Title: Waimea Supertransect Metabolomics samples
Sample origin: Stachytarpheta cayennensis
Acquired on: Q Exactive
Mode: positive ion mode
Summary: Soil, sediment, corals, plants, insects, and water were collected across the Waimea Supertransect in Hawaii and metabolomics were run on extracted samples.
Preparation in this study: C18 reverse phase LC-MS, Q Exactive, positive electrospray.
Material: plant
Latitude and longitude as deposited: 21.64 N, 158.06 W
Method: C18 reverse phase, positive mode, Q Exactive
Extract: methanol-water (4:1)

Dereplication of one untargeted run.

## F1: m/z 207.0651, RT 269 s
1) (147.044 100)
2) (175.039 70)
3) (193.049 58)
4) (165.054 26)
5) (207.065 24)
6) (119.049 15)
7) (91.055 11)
Composition C11H11O4+; not identified further.
Annotated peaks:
  207.065 precursor
  193.049 C10H9O4+ loss of CH2
  175.039 C10H7O3+ loss of CH4O
  165.054 C9H9O3+ loss of C2H2O
  147.044 C9H7O2+ loss of C2H4O2
  119.049 C8H7O+ loss of C3H4O3
  91.055 C7H7+ loss of C4H4O4

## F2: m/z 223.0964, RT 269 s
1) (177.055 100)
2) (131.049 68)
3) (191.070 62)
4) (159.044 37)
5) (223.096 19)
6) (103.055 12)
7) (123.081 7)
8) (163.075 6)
Composition C12H15O4+; not identified further.
Annotated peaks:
  223.096 precursor
  191.070 C11H11O3+ loss of CH4O
  177.055 C10H9O3+ loss of C2H6O
  163.075 C10H11O2+ loss of C2H4O2
  159.044 C10H7O2+ loss of C2H8O2
  131.049 C9H7O+ loss of C3H8O3
  123.081 C8H11O+ loss of C4H4O3
  103.055 C8H7+ loss of C4H8O4

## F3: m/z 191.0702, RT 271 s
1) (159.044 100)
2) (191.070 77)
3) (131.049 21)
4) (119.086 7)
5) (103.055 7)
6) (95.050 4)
Composition C11H11O3+; not identified further.
Annotated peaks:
  191.070 precursor
  159.044 C10H7O2+ loss of CH4O
  131.049 C9H7O+ loss of C2H4O2
  119.086 C9H11+ loss of C2O3
  103.055 C8H7+ loss of C3H4O3
  95.050 C6H7O+ loss of C5H4O2

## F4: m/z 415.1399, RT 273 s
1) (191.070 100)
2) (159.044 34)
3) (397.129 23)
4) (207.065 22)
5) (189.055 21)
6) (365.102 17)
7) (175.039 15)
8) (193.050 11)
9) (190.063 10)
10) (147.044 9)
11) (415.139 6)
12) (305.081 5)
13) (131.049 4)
Composition C22H23O8+; not identified further.
Annotated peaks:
  415.139 precursor
  397.129 C22H21O7+ loss of H2O
  365.102 C21H17O6+ loss of CH6O2
  305.081 C19H13O4+ loss of C3H10O4
  207.065 C11H11O4+
  193.050 C10H9O4+
  191.070 C11H11O3+
  190.063 C11H10O3+•
  189.055 C11H9O3+
  175.039 C10H7O3+
  159.044 C10H7O2+
  147.044 C9H7O2+
  131.049 C9H7O+

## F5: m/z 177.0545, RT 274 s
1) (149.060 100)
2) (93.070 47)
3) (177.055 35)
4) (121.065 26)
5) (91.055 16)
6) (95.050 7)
Composition C10H9O3+; not identified further. Class: Benzofurans.
Annotated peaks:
  177.055 precursor
  149.060 C9H9O2+ loss of CO
  121.065 C8H9O+ loss of C2O2
  95.050 C6H7O+ loss of C4H2O2
  93.070 C7H9+ loss of C3O3
  91.055 C7H7+ loss of C3H2O3

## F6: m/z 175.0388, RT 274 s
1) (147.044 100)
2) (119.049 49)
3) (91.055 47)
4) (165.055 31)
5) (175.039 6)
Composition C10H7O3+; not identified further.
Annotated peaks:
  175.039 precursor
  147.044 C9H7O2+ loss of CO
  119.049 C8H7O+ loss of C2O2
  91.055 C7H7+ loss of C3O3

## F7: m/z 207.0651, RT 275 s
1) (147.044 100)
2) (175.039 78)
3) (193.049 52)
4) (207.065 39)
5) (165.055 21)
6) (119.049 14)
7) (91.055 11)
Composition C11H11O4+; not identified further.
Annotated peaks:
  207.065 precursor
  193.049 C10H9O4+ loss of CH2
  175.039 C10H7O3+ loss of CH4O
  165.055 C9H9O3+ loss of C2H2O
  147.044 C9H7O2+ loss of C2H4O2
  119.049 C8H7O+ loss of C3H4O3
  91.055 C7H7+ loss of C4H4O4

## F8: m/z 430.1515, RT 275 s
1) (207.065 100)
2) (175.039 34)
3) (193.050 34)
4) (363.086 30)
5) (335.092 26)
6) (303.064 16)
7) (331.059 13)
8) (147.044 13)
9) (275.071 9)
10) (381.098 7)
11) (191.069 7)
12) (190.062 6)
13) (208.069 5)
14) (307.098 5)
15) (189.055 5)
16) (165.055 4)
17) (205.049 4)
Composition C22H24NO8+; not identified further.
Annotated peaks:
  381.098 C21H17O7+ loss of CH7NO
  363.086 C21H15O6+ loss of CH9NO2
  335.092 C20H15O5+ loss of C2H9NO3
  307.098 C19H15O4+ loss of C3H9NO4
  207.065 C11H11O4+
  205.049 C11H9O4+
  193.050 C10H9O4+
  189.055 C11H9O3+
  175.039 C10H7O3+
  165.055 C9H9O3+
  147.044 C9H7O2+

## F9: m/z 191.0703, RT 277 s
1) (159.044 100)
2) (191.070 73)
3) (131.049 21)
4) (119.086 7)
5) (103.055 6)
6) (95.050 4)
Level 3: related to the [M+H-H2O]+ ion of Sinapyl alcohol, COc1cc(C=CCO)cc(OC)c1O, with -H2 (-2.0157 Da). That gives C11H11O3+. Treat the relationship as a lead only.
Annotated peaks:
  191.070 precursor
  159.044 C10H7O2+ loss of CH4O
  131.049 C9H7O+ loss of C2H4O2
  119.086 C9H11+ loss of C2O3
  103.055 C8H7+ loss of C3H4O3
  95.050 C6H7O+ loss of C5H4O2

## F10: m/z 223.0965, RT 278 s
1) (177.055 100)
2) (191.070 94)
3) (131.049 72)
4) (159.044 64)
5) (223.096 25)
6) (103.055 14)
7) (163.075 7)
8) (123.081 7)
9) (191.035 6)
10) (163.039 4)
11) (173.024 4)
Likely formula C12H14O4 ([M+H]+, ion C12H15O4+).
Annotated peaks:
  223.096 precursor
  191.070 C11H11O3+ loss of CH4O
  177.055 C10H9O3+ loss of C2H6O
  163.075 C10H11O2+ loss of C2H4O2
  163.039 C9H7O3+ loss of C3H8O
  159.044 C10H7O2+ loss of C2H8O2
  131.049 C9H7O+ loss of C3H8O3
  123.081 C8H11O+ loss of C4H4O3
  103.055 C8H7+ loss of C4H8O4
Possible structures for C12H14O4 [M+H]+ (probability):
  dimethyl 2-benzylpropanedioate, COC(=O)C(Cc1ccccc1)C(=O)OC 6%
  dimethyl 3,3a,6,6a-tetrahydropentalene-1,4-dicarboxylate, COC(=O)C1=CCC2C(C(=O)OC)=CCC12 4%
  other 90%

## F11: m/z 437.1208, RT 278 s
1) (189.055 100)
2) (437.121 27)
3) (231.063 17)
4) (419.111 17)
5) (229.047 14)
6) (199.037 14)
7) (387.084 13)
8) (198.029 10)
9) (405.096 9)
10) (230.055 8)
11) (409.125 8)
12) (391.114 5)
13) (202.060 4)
Likely formula C22H22O8 ([M+Na]+, ion C22H22NaO8+).
Annotated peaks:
  437.121 precursor
  419.111 C22H20NaO7+ loss of H2O
  405.096 C21H18NaO7+ loss of CH4O
  231.063 C11H12NaO4+
  229.047 C11H10NaO4+
  199.037 C10H8NaO3+
  198.029 C10H7NaO3+•
  189.055 C11H9O3+

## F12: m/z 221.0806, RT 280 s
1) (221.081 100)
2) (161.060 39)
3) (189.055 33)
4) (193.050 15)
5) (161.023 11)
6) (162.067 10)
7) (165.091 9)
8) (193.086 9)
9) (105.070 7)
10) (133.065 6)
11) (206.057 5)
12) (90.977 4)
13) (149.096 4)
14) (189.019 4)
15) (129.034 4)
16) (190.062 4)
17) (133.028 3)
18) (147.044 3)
Likely formula C12H12O4 ([M+H]+, ion C12H13O4+).
Annotated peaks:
  221.081 precursor
  206.057 C11H10O4+•
  193.086 C11H13O3+ loss of CO
  193.050 C10H9O4+ loss of C2H4
  189.055 C11H9O3+ loss of CH4O
  165.091 C10H13O2+ loss of C2O2
  162.067 C10H10O2+•
  161.060 C10H9O2+ loss of C2H4O2
  161.023 C9H5O3+ loss of C3H8O
  149.096 C10H13O+ loss of C2O3
  147.044 C9H7O2+ loss of C3H6O2
  133.065 C9H9O+ loss of C3H4O3
  133.028 C8H5O2+ loss of C4H8O2
  129.034 C9H5O+ loss of C3H8O3
  105.070 C8H9+ loss of C4H4O4

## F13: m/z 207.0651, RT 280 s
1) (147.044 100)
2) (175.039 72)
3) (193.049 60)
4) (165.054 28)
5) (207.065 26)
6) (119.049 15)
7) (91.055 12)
Composition C11H11O4+; not identified further.
Annotated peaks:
  207.065 precursor
  193.049 C10H9O4+ loss of CH2
  175.039 C10H7O3+ loss of CH4O
  165.054 C9H9O3+ loss of C2H2O
  147.044 C9H7O2+ loss of C2H4O2
  119.049 C8H7O+ loss of C3H4O3
  91.055 C7H7+ loss of C4H4O4

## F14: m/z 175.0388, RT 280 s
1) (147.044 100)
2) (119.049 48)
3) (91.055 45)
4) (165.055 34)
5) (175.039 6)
Composition C10H7O3+; not identified further.
Annotated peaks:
  175.039 precursor
  147.044 C9H7O2+ loss of CO
  119.049 C8H7O+ loss of C2O2
  91.055 C7H7+ loss of C3O3

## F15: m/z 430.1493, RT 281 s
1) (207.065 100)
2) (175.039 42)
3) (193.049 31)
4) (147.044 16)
Composition C22H24NO8+; not identified further.
Annotated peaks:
  207.065 C11H11O4+
  193.049 C10H9O4+
  175.039 C10H7O3+
  147.044 C9H7O2+

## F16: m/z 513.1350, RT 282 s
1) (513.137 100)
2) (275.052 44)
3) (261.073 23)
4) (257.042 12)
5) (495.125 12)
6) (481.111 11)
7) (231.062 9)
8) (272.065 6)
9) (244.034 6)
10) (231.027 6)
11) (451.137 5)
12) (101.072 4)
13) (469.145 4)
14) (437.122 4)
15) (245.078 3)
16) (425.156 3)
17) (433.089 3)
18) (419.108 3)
Likely formula C24H26O11 ([M+Na]+, ion C24H26NaO11+).
Annotated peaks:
  513.137 precursor
  495.125 C24H24NaO10+ loss of H2O
  481.111 C23H22NaO10+ loss of CH4O
  451.137 C23H24NaO8+ loss of CH2O3
  437.122 C22H22NaO8+ loss of C2H4O3
  275.052 C12H12NaO6+
  272.065 C13H13NaO5+•
  261.073 C12H14NaO5+
  257.042 C12H10NaO5+
  245.078 C12H14NaO4+
  244.034 C11H9NaO5+•
  231.027 C10H8NaO5+

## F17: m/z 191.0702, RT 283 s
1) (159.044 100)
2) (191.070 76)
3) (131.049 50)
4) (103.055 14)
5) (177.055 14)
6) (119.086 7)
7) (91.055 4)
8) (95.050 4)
Composition C11H11O3+; not identified further.
Annotated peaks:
  191.070 precursor
  177.055 C10H9O3+ loss of CH2
  159.044 C10H7O2+ loss of CH4O
  131.049 C9H7O+ loss of C2H4O2
  119.086 C9H11+ loss of C2O3
  103.055 C8H7+ loss of C3H4O3
  95.050 C6H7O+ loss of C5H4O2
  91.055 C7H7+ loss of C4H4O3

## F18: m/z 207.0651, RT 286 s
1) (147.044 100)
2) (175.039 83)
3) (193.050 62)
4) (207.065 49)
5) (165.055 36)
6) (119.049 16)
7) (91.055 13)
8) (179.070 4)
Composition C11H11O4+; not identified further.
Annotated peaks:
  207.065 precursor
  193.050 C10H9O4+ loss of CH2
  179.070 C10H11O3+ loss of CO
  175.039 C10H7O3+ loss of CH4O
  165.055 C9H9O3+ loss of C2H2O
  147.044 C9H7O2+ loss of C2H4O2
  119.049 C8H7O+ loss of C3H4O3
  91.055 C7H7+ loss of C4H4O4

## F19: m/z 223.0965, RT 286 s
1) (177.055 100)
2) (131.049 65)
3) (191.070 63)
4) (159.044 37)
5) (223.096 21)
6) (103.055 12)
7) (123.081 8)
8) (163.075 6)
Likely formula C12H14O4 ([M+H]+, ion C12H15O4+).
Annotated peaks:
  223.096 precursor
  191.070 C11H11O3+ loss of CH4O
  177.055 C10H9O3+ loss of C2H6O
  163.075 C10H11O2+ loss of C2H4O2
  159.044 C10H7O2+ loss of C2H8O2
  131.049 C9H7O+ loss of C3H8O3
  123.081 C8H11O+ loss of C4H4O3
  103.055 C8H7+ loss of C4H8O4
Possible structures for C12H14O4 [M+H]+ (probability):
  dimethyl 2-benzylpropanedioate, COC(=O)C(Cc1ccccc1)C(=O)OC 6%
  dimethyl 3,3a,6,6a-tetrahydropentalene-1,4-dicarboxylate, COC(=O)C1=CCC2C(C(=O)OC)=CCC12 4%
  other 90%

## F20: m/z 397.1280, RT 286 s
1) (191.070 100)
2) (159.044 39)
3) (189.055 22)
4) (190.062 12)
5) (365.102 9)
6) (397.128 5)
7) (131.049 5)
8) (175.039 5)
Composition C22H21O7+; not identified further.
Annotated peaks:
  397.128 precursor
  365.102 C21H17O6+ loss of CH4O
  191.070 C11H11O3+
  190.062 C11H10O3+•
  189.055 C11H9O3+
  175.039 C10H7O3+
  159.044 C10H7O2+
  131.049 C9H7O+

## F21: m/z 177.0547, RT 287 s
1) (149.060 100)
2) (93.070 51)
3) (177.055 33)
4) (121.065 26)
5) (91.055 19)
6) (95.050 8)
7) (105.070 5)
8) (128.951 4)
Composition C10H9O3+; not identified further.
Annotated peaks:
  177.055 precursor
  149.060 C9H9O2+ loss of CO
  121.065 C8H9O+ loss of C2O2
  105.070 C8H9+ loss of C2O3
  95.050 C6H7O+ loss of C4H2O2
  93.070 C7H9+ loss of C3O3
  91.055 C7H7+ loss of C3H2O3

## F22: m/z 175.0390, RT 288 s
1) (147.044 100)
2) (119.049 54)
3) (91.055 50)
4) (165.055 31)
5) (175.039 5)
Composition C10H7O3+; not identified further. May be an in-source fragment of F18.
Annotated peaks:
  175.039 precursor
  147.044 C9H7O2+ loss of CO
  119.049 C8H7O+ loss of C2O2
  91.055 C7H7+ loss of C3O3

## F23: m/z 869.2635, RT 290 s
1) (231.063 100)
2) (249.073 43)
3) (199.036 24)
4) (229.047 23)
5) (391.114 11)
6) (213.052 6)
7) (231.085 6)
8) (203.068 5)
Unknown.

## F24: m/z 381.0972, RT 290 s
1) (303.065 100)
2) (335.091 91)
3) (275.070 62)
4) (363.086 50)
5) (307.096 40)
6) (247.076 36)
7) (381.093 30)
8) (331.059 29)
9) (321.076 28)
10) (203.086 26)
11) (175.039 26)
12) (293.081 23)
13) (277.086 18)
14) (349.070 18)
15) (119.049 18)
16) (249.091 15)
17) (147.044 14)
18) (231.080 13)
Composition C21H17O7+; not identified further.
Annotated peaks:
  363.086 C21H15O6+ loss of H2O
  335.091 C20H15O5+ loss of CH2O2
  321.076 C19H13O5+ loss of C2H4O2
  303.065 C19H11O4+ loss of C2H6O3
  293.081 C18H13O4+ loss of C3H4O3
  277.086 C18H13O3+ loss of C3H4O4
  249.091 C17H13O2+ loss of C4H4O5
  247.076 C17H11O2+ loss of C4H6O5
  231.080 C17H11O+ loss of C4H6O6
  203.086 C16H11+ loss of C5H6O7
  175.039 C10H7O3+
  147.044 C9H7O2+
  119.049 C8H7O+

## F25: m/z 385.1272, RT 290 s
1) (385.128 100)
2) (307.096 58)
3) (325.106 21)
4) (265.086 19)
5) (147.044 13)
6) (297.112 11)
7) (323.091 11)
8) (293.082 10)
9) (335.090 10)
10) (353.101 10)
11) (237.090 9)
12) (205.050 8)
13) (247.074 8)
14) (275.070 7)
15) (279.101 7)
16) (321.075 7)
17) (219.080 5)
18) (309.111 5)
Composition C21H21O7+; not identified further.
Annotated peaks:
  385.128 precursor
  323.091 C19H15O5+ loss of C2H6O2
  307.096 C19H15O4+ loss of C2H6O3
  297.112 C18H17O4+ loss of C3H4O3
  293.082 C18H13O4+ loss of C3H8O3
  279.101 C18H15O3+ loss of C3H6O4
  275.070 C18H11O3+ loss of C3H10O4
  265.086 C17H13O3+ loss of C4H8O4
  237.090 C16H13O2+ loss of C5H8O5
  219.080 C16H11O+ loss of C5H10O6
  205.050 C11H9O4+ loss of C10H12O3
  147.044 C9H7O2+

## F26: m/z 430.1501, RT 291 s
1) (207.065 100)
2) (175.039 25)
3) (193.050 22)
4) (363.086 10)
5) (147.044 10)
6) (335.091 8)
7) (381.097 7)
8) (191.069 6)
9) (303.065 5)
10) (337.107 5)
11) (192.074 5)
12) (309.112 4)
Composition C22H24NO8+; not identified further.
Annotated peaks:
  381.097 C21H17O7+ loss of CH7NO
  363.086 C21H15O6+ loss of CH9NO2
  337.107 C20H17O5+ loss of C2H7NO3
  309.112 C19H17O4+ loss of C3H7NO4
  207.065 C11H11O4+
  193.050 C10H9O4+
  175.039 C10H7O3+
  147.044 C9H7O2+

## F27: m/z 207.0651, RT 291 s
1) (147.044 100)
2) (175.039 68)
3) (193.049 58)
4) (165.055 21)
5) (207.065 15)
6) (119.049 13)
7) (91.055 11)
Composition C11H11O4+; not identified further.
Annotated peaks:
  207.065 precursor
  193.049 C10H9O4+ loss of CH2
  175.039 C10H7O3+ loss of CH4O
  165.055 C9H9O3+ loss of C2H2O
  147.044 C9H7O2+ loss of C2H4O2
  119.049 C8H7O+ loss of C3H4O3
  91.055 C7H7+ loss of C4H4O4

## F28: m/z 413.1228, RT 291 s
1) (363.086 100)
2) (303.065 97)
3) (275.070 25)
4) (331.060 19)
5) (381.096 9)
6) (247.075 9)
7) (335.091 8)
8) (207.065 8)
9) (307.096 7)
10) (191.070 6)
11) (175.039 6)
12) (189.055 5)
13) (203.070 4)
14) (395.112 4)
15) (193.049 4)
Composition C22H21O8+; not identified further.
Annotated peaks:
  395.112 C22H19O7+ loss of H2O
  381.096 C21H17O7+ loss of CH4O
  363.086 C21H15O6+ loss of CH6O2
  335.091 C20H15O5+ loss of C2H6O3
  331.060 C20H11O5+ loss of C2H10O3
  303.065 C19H11O4+ loss of C3H10O4
  275.070 C18H11O3+ loss of C4H10O5
  247.075 C17H11O2+ loss of C5H10O6
  207.065 C11H11O4+
  203.070 C12H11O3+
  193.049 C10H9O4+
  191.070 C11H11O3+
  189.055 C11H9O3+
  175.039 C10H7O3+

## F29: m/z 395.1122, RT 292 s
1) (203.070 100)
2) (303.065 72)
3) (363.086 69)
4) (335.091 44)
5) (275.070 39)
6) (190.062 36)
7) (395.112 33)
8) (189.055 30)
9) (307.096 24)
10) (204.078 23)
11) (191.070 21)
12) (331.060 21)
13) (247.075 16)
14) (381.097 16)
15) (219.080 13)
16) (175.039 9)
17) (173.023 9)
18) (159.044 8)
Composition C22H19O7+; not identified further.
Annotated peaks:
  395.112 precursor
  381.097 C21H17O7+ loss of CH2
  363.086 C21H15O6+ loss of CH4O
  335.091 C20H15O5+ loss of C2H4O2
  331.060 C20H11O5+ loss of C2H8O2
  307.096 C19H15O4+ loss of C3H4O3
  303.065 C19H11O4+ loss of C3H8O3
  275.070 C18H11O3+ loss of C4H8O4
  247.075 C17H11O2+ loss of C5H8O5
  219.080 C16H11O+ loss of C6H8O6
  204.078 C12H12O3+•
  203.070 C12H11O3+ loss of C10H8O4
  191.070 C11H11O3+
  190.062 C11H10O3+•
  189.055 C11H9O3+
  175.039 C10H7O3+
  159.044 C10H7O2+
